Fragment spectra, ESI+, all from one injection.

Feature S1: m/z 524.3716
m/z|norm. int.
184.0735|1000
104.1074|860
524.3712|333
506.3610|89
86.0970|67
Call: lysophosphatidylcholine; LPC 18:0; C26H54NO7P; [M+H]+. RT = 7.3 min.
Annotated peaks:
- 86.0970: C5H12N+
- 104.1074: C5H14NO+
- 184.0735: C5H15NO4P+
- 506.3610: C26H53NO6P+
- 524.3712: precursor

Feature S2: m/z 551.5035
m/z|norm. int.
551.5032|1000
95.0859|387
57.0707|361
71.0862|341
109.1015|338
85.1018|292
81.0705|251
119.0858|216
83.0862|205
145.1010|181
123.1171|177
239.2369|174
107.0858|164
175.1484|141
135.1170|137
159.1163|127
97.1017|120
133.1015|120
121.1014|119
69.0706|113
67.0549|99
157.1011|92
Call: Ion formula C35H67O4+; adduct and structure open. Likely class: Glycerolipids. RT = 7.5 min.
Annotated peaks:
- 57.0707: C4H9+
- 67.0549: C5H7+
- 69.0706: C5H9+
- 71.0862: C5H11+
- 81.0705: C6H9+
- 83.0862: C6H11+
- 85.1018: C6H13+
- 95.0859: C7H11+
- 97.1017: C7H13+
- 107.0858: C8H11+
- 109.1015: C8H13+
- 119.0858: C9H11+
- 121.1014: C9H13+
- 123.1171: C9H15+
- 133.1015: C10H13+
- 135.1170: C10H15+
- 145.1010: C11H13+
- 157.1011: C12H13+
- 159.1163: C12H15+
- 175.1484: C13H19+
- 239.2369: C16H31O+
- 551.5032: precursor

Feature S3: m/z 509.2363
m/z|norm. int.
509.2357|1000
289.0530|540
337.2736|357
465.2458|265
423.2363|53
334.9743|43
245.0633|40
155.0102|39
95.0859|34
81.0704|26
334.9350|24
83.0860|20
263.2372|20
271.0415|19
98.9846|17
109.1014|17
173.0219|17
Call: Ion C24H38NaO10+, likely [M+Na]+ of C24H38O10; structure open. RT = 6.7 min.
Annotated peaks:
- 81.0704: C6H9+
- 95.0859: C7H11+
- 245.0633: C8H14NaO7+
- 289.0530: C9H14NaO9+
- 337.2736: C21H37O3+
- 423.2363: C21H36NaO7+
- 465.2458: C23H38NaO8+
- 509.2357: precursor

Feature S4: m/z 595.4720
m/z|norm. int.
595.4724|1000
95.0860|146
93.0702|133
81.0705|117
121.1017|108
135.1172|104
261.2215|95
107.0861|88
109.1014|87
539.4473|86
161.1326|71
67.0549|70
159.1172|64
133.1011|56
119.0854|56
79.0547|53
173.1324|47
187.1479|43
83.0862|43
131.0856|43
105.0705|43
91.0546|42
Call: Ion formula C39H63O4+; adduct and structure open. Likely class: Glycerolipids. RT = 7.7 min.
Annotated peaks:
- 67.0549: C5H7+
- 79.0547: C6H7+
- 81.0705: C6H9+
- 83.0862: C6H11+
- 91.0546: C7H7+
- 93.0702: C7H9+
- 95.0860: C7H11+
- 105.0705: C8H9+
- 107.0861: C8H11+
- 109.1014: C8H13+
- 119.0854: C9H11+
- 121.1017: C9H13+
- 131.0856: C10H11+
- 133.1011: C10H13+
- 135.1172: C10H15+
- 159.1172: C12H15+
- 161.1326: C12H17+
- 173.1324: C13H17+
- 187.1479: C14H19+
- 261.2215: C18H29O+
- 539.4473: C36H59O3+
- 595.4724: precursor

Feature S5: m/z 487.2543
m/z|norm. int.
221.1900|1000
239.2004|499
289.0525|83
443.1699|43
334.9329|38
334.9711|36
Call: Ion formula C24H39O10+; adduct and structure open. Another ion of the same compound would help confirm this. RT = 6.4 min.
Annotated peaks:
- 221.1900: C15H25O+
- 239.2004: C15H27O2+

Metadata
Organism: Cirsium pitcheri
Acquired on: Orbitrap Fusion
Study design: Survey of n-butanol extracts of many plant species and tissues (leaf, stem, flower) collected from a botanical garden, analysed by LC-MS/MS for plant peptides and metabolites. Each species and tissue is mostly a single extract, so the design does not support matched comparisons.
Material: leaf
Setting: botanical garden, adult live plants
Dataset: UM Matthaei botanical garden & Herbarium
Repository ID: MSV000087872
